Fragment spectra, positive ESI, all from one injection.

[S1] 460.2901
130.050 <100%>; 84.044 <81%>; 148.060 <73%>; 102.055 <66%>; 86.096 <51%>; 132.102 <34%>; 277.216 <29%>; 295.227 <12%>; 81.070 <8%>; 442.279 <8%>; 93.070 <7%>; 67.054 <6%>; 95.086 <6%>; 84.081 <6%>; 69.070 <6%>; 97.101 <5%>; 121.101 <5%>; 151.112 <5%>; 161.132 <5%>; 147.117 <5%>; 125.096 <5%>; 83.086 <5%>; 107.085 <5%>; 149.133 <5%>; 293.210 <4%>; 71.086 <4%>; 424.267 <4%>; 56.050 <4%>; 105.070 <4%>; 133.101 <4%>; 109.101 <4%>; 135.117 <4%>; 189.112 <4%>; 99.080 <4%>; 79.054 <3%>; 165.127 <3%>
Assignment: Likely formula C23H41NO8 ([M+H]+, ion C23H42NO8+). (p = 0.93). It comes off at 4.0 min.
Fragment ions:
  56.050 C3H6N+
  67.054 C5H7+
  69.070 C5H9+
  71.086 C5H11+
  81.070 C6H9+
  83.086 C6H11+
  84.044 C4H6NO+
  84.081 C5H10N+
  86.096 C5H12N+
  93.070 C7H9+
  95.086 C7H11+
  97.101 C7H13+
  102.055 C4H8NO2+
  107.085 C8H11+
  125.096 C8H13O+
  130.050 C5H8NO3+
  132.102 C6H14NO2+
  147.117 C11H15+
  148.060 C5H10NO4+
  149.133 C11H17+
  151.112 C10H15O+
  161.132 C12H17+
  277.216 C18H29O2+
  293.210 C18H29O3+
  295.227 C18H31O3+
  442.279 C23H40NO7+

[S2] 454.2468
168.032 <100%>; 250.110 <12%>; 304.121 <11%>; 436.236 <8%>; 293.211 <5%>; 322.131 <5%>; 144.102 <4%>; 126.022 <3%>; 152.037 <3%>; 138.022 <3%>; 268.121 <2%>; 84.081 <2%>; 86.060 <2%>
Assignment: Level 4: C20H40NO8S+. It comes off at 4.0 min.
Fragment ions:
  144.102 C7H14NO2+
  168.032 C4H10NO4S+
  250.110 C10H20NO4S+
  293.211 C18H29O3+
  322.131 C13H24NO6S+
  436.236 C20H38NO7S+

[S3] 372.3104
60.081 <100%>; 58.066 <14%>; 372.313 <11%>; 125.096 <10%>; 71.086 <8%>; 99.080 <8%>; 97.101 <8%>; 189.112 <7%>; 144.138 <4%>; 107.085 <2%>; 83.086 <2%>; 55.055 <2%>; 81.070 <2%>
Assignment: Composition C21H42NO4+; not identified further. (p = 0.99). It comes off at 3.9 min.
Fragment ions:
  58.066 C3H8N+
  60.081 C3H10N+
  71.086 C5H11+
  97.101 C7H13+
  99.080 C6H11O+
  125.096 C8H13O+
  144.138 C8H18NO+
  189.112 C9H17O4+
  372.313 C21H42NO4+ precursor

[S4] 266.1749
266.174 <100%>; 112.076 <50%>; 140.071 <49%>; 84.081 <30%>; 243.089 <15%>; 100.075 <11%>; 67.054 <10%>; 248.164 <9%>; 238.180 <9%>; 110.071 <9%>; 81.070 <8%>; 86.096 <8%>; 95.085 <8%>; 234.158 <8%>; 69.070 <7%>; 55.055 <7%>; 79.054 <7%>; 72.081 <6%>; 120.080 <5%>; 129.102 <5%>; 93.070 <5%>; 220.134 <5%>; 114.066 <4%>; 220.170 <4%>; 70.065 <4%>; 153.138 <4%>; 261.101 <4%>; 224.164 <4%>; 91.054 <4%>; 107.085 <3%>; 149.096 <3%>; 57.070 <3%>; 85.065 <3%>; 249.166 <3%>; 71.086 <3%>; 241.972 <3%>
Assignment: Composition C15H24NO3+; not identified further. (p = 0.99). It comes off at 3.8 min.
Fragment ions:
  55.055 C4H7+
  57.070 C4H9+
  67.054 C5H7+
  69.070 C5H9+
  70.065 C4H8N+
  71.086 C5H11+
  72.081 C4H10N+
  79.054 C6H7+
  81.070 C6H9+
  84.081 C5H10N+
  85.065 C5H9O+
  86.096 C5H12N+
  91.054 C7H7+
  93.070 C7H9+
  95.085 C7H11+
  100.075 C5H10NO+
  107.085 C8H11+
  112.076 C6H10NO+
  120.080 C8H10N+
  140.071 C7H10NO2+
  149.096 C10H13O+
  220.134 C13H18NO2+
  220.170 C14H22NO+
  224.164 C13H22NO2+
  238.180 C14H24NO2+
  248.164 C15H22NO2+
  266.174 C15H24NO3+ precursor

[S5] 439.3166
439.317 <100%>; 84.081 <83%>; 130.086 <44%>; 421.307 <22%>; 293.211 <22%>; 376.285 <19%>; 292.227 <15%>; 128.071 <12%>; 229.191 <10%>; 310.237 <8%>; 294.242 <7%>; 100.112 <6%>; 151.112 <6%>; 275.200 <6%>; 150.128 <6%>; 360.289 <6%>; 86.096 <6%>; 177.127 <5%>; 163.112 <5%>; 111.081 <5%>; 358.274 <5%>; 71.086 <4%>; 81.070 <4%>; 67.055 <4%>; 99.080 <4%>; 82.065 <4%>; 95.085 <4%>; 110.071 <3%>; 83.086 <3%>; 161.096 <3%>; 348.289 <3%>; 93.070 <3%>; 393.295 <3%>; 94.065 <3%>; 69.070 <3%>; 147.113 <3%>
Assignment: Composition C24H43N2O5+; not identified further. (p = 0.99). It comes off at 4.0 min.
Fragment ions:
  67.055 C5H7+
  71.086 C5H11+
  81.070 C6H9+
  82.065 C5H8N+
  83.086 C6H11+
  84.081 C5H10N+
  86.096 C5H12N+
  95.085 C7H11+
  99.080 C6H11O+
  100.112 C6H14N+
  111.081 C7H11O+
  128.071 C6H10NO2+
  130.086 C6H12NO2+
  150.128 C10H16N+
  151.112 C10H15O+
  163.112 C11H15O+
  177.127 C12H17O+
  229.191 C12H25N2O2+
  275.200 C18H27O2+
  292.227 C18H30NO2+
  293.211 C18H29O3+
  294.242 C18H32NO2+
  310.237 C18H32NO3+
  358.274 C23H36NO2+
  360.289 C23H38NO2+
  376.285 C23H38NO3+
  421.307 C24H41N2O4+
  439.317 C24H43N2O5+ precursor

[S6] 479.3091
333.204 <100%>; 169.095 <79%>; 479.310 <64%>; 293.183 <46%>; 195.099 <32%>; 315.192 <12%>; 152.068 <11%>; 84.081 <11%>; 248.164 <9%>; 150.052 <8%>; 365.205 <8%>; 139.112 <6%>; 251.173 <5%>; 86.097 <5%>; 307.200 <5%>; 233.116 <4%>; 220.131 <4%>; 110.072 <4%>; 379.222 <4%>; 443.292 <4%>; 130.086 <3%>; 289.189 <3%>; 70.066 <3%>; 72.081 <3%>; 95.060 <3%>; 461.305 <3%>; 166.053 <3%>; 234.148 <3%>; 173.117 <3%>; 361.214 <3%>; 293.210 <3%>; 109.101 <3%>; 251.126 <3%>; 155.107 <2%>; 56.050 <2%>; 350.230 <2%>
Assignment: Likely formula C24H44N2O6 ([M+Na]+, ion C24H44N2NaO6+). (p = 0.98). It comes off at 3.8 min.
Fragment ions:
  84.081 C5H10N+
  86.097 C5H12N+
  139.112 C9H15O+
  150.052 C6H9NNaO2+
  152.068 C6H11NNaO2+
  169.095 C6H14N2NaO2+
  195.099 C9H16NaO3+
  248.164 C15H22NO2+
  251.173 C12H24N2NaO2+
  293.183 C14H26N2NaO3+
  307.200 C15H28N2NaO3+
  333.204 C18H30NaO4+
  365.205 C17H30N2NaO5+
  479.310 C24H44N2NaO6+ precursor

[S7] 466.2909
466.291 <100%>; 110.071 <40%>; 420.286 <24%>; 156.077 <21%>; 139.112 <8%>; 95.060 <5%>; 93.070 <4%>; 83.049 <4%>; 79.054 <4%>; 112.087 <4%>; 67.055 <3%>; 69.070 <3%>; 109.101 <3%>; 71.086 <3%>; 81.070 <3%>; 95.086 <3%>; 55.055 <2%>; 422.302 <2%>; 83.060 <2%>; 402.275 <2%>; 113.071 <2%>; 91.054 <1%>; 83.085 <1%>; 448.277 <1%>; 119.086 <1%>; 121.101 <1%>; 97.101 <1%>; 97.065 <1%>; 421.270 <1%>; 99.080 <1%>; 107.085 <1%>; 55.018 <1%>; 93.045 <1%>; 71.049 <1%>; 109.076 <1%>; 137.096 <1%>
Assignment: Ion formula probably C24H40N3O6+. (p = 0.64). It comes off at 3.8 min.
Fragment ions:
  55.055 C4H7+
  67.055 C5H7+
  69.070 C5H9+
  71.086 C5H11+
  79.054 C6H7+
  81.070 C6H9+
  83.049 C5H7O+
  83.060 C4H7N2+
  93.070 C7H9+
  95.060 C5H7N2+
  95.086 C7H11+
  109.101 C8H13+
  110.071 C5H8N3+
  112.087 C5H10N3+
  113.071 C5H9N2O+
  139.112 C9H15O+
  156.077 C6H10N3O2+
  402.275 C23H36N3O3+
  420.286 C23H38N3O4+
  422.302 C23H40N3O4+
  466.291 C24H40N3O6+ precursor

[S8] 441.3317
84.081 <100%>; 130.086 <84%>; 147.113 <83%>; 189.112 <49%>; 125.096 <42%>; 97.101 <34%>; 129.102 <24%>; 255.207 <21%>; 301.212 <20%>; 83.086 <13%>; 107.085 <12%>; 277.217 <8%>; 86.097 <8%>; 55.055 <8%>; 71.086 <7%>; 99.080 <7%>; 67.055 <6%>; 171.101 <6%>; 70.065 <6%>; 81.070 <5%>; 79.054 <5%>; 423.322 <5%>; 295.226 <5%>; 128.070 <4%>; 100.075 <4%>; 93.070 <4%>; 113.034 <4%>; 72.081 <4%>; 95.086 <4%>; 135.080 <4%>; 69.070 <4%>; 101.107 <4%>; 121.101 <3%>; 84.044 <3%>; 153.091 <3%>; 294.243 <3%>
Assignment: Likely formula C24H44N2O5 ([M+H]+, ion C24H45N2O5+). Likely class: Carboxylic acids and derivatives. (p = 0.92). It comes off at 3.8 min.
Fragment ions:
  55.055 C4H7+
  67.055 C5H7+
  70.065 C4H8N+
  71.086 C5H11+
  79.054 C6H7+
  81.070 C6H9+
  83.086 C6H11+
  84.081 C5H10N+
  86.097 C5H12N+
  97.101 C7H13+
  99.080 C6H11O+
  100.075 C5H10NO+
  107.085 C8H11+
  125.096 C8H13O+
  128.070 C6H10NO2+
  129.102 C6H13N2O+
  130.086 C6H12NO2+
  147.113 C6H15N2O2+
  171.101 C9H15O3+
  189.112 C9H17O4+
  255.207 C14H27N2O2+
  277.217 C18H29O2+
  295.226 C18H31O3+
  301.212 C15H29N2O4+
  423.322 C24H43N2O4+

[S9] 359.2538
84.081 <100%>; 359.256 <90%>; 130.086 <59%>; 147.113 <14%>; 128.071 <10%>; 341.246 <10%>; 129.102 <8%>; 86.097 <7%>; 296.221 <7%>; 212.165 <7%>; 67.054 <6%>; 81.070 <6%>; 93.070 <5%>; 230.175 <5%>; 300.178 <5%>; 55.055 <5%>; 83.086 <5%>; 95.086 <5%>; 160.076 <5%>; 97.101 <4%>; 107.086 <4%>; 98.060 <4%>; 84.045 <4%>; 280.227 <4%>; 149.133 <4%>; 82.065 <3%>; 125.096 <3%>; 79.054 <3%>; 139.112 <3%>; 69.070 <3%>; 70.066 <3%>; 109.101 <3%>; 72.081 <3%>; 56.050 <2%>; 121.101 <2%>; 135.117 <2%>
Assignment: Level 3: related to FA 12:2 amide of lysine, with +H2O2 (+34.0055 Da). Formula C18H34N2O5, [M+H]+. The formula is firmer than the structure. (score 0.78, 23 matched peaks). It comes off at 3.8 min.
Fragment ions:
  55.055 C4H7+
  56.050 C3H6N+
  67.054 C5H7+
  69.070 C5H9+
  79.054 C6H7+
  81.070 C6H9+
  83.086 C6H11+
  84.081 C5H10N+
  86.097 C5H12N+
  93.070 C7H9+
  95.086 C7H11+
  97.101 C7H13+
  107.086 C8H11+
  109.101 C8H13+
  128.071 C6H10NO2+
  129.102 C6H13N2O+
  130.086 C6H12NO2+
  135.117 C10H15+
  147.113 C6H15N2O2+
  230.175 C12H24NO3+
  296.221 C17H30NO3+
  359.256 C18H35N2O5+ precursor

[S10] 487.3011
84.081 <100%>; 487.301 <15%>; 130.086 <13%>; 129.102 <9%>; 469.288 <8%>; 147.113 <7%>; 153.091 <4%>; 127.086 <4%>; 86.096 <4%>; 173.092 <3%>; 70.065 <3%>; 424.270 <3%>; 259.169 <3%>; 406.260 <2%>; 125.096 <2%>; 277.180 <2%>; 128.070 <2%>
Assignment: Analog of FA 12:2 amide of lysine; mass difference +162.0528, +C6H10O5. Formula C24H42N2O8, [M+H]+. The link is tentative. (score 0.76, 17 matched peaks). It comes off at 3.8 min.
Fragment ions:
  84.081 C5H10N+
  86.096 C5H12N+
  128.070 C6H10NO2+
  129.102 C6H13N2O+
  130.086 C6H12NO2+
  147.113 C6H15N2O2+
  424.270 C23H38NO6+
  487.301 C24H43N2O8+ precursor

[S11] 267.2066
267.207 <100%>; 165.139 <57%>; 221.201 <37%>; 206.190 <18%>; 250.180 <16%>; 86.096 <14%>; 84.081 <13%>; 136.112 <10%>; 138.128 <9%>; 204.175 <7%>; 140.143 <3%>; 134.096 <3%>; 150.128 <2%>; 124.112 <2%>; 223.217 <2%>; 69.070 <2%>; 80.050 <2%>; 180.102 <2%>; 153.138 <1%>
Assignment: Likely formula C15H26N2O2 ([M+H]+, ion C15H27N2O2+). Likely class: Carboxylic acids and derivatives. (p = 0.92). It comes off at 3.8 min.
Fragment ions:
  84.081 C5H10N+
  86.096 C5H12N+
  124.112 C8H14N+
  134.096 C9H12N+
  136.112 C9H14N+
  138.128 C9H16N+
  140.143 C9H18N+
  150.128 C10H16N+
  165.139 C10H17N2+
  204.175 C14H22N+
  206.190 C14H24N+
  221.201 C14H25N2+
  250.180 C15H24NO2+
  267.207 C15H27N2O2+ precursor

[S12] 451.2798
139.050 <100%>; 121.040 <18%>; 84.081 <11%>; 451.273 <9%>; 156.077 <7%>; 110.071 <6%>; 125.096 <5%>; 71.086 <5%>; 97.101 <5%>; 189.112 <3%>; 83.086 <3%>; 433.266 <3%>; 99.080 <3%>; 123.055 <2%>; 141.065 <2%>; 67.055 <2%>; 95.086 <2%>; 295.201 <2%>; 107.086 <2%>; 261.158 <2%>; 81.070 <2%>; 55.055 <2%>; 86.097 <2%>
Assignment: Ion formula probably C24H39N2O6+. (p = 0.59). It comes off at 3.9 min.
Fragment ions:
  71.086 C5H11+
  84.081 C5H10N+
  97.101 C7H13+
  121.040 C6H5N2O+
  125.096 C8H13O+
  139.050 C6H7N2O2+

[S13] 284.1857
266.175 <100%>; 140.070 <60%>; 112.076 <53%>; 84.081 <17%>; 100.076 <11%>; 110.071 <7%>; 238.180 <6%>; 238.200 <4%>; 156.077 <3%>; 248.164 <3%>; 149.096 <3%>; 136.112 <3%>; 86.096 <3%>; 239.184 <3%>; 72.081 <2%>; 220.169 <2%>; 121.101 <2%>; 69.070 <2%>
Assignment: Composition C15H26NO4+; not identified further. (p = 1.00). It comes off at 3.7 min.
Fragment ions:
  84.081 C5H10N+
  100.076 C5H10NO+
  112.076 C6H10NO+
  140.070 C7H10NO2+
  238.180 C14H24NO2+
  266.175 C15H24NO3+

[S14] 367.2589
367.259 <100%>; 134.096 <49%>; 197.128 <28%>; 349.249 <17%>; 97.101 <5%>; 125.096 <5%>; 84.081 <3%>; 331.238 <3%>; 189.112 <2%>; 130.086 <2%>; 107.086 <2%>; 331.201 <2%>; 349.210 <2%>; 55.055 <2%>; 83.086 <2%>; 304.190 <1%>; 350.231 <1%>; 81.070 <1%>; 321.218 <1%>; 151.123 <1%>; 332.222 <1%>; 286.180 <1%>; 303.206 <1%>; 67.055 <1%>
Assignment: Composition C20H35N2O4+; not identified further. (p = 0.91). It comes off at 3.8 min.
Fragment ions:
  84.081 C5H10N+
  97.101 C7H13+
  125.096 C8H13O+
  130.086 C6H12NO2+
  134.096 C9H12N+
  189.112 C9H17O4+
  197.128 C10H17N2O2+
  331.238 C20H31N2O2+
  349.249 C20H33N2O3+
  367.259 C20H35N2O4+ precursor

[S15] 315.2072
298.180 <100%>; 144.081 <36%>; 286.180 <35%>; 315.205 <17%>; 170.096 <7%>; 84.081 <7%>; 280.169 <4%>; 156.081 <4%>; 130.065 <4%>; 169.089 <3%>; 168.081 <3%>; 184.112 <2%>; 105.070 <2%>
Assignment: Likely formula C19H26N2O2 ([M+H]+, ion C19H27N2O2+). (p = 0.82). It comes off at 3.8 min.
Possible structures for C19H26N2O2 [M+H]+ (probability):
  0.17 O=C(O)CCCCCCCC1NCCc2c1[nH]c1ccccc21 (in silico)
  0.83 other
Fragment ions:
  84.081 C5H10N+
  144.081 C10H10N+
  170.096 C12H12N+
  286.180 C18H24NO2+
  298.180 C19H24NO2+
  315.205 C19H27N2O2+ precursor

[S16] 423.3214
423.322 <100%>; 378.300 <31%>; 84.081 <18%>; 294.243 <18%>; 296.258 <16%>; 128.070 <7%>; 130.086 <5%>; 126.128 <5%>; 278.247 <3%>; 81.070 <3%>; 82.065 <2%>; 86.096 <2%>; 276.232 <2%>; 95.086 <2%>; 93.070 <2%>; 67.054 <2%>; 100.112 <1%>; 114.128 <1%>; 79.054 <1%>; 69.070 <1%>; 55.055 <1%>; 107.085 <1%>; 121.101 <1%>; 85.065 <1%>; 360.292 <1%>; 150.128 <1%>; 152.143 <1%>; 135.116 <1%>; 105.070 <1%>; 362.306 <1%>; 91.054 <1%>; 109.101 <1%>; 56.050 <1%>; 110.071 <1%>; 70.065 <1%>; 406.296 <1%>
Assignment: Ion formula probably C24H43N2O4+. (p = 0.86). It comes off at 3.9 min.
Fragment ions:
  67.054 C5H7+
  81.070 C6H9+
  82.065 C5H8N+
  84.081 C5H10N+
  86.096 C5H12N+
  93.070 C7H9+
  95.086 C7H11+
  100.112 C6H14N+
  114.128 C7H16N+
  126.128 C8H16N+
  128.070 C6H10NO2+
  130.086 C6H12NO2+
  276.232 C18H30NO+
  278.247 C18H32NO+
  294.243 C18H32NO2+
  296.258 C18H34NO2+
  378.300 C23H40NO3+
  423.322 C24H43N2O4+ precursor

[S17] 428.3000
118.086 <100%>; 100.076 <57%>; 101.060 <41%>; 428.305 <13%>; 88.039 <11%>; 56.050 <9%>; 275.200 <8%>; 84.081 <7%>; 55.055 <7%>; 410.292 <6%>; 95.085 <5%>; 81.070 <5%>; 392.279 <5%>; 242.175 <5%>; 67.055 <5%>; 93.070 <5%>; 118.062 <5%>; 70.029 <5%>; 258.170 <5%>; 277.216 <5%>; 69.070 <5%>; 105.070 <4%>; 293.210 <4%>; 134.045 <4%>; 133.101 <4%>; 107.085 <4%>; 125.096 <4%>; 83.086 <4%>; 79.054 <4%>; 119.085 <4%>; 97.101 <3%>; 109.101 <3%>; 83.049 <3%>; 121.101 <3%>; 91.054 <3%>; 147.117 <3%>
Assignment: Formula C23H41NO6 ([M+H]+), rings plus double bonds: 4. No structure assigned. It comes off at 3.9 min.
Fragment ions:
  55.055 C4H7+
  56.050 C3H6N+
  67.055 C5H7+
  69.070 C5H9+
  70.029 C3H4NO+
  81.070 C6H9+
  84.081 C5H10N+
  88.039 C3H6NO2+
  93.070 C7H9+
  95.085 C7H11+
  100.076 C5H10NO+
  101.060 C5H9O2+
  105.070 C8H9+
  107.085 C8H11+
  118.086 C5H12NO2+
  134.045 C4H8NO4+
  242.175 C13H24NO3+
  258.170 C13H24NO4+
  277.216 C18H29O2+
  293.210 C18H29O3+
  392.279 C23H38NO4+
  428.305 C23H42NO6+ precursor

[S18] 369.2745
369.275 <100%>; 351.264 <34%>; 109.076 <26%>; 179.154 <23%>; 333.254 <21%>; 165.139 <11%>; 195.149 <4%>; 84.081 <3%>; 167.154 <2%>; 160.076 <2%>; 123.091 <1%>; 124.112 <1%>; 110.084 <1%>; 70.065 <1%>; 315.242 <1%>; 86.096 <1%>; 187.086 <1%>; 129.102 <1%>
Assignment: Composition C20H37N2O4+; not identified further. (p = 0.98). It comes off at 3.8 min.
Fragment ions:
  84.081 C5H10N+
  109.076 C6H9N2+
  160.076 C10H10NO+
  165.139 C10H17N2+
  167.154 C10H19N2+
  179.154 C11H19N2+
  195.149 C11H19N2O+
  333.254 C20H33N2O2+
  351.264 C20H35N2O3+
  369.275 C20H37N2O4+ precursor

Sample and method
Source given for the study: environmental samples
Instrument: Q Exactive
Preparation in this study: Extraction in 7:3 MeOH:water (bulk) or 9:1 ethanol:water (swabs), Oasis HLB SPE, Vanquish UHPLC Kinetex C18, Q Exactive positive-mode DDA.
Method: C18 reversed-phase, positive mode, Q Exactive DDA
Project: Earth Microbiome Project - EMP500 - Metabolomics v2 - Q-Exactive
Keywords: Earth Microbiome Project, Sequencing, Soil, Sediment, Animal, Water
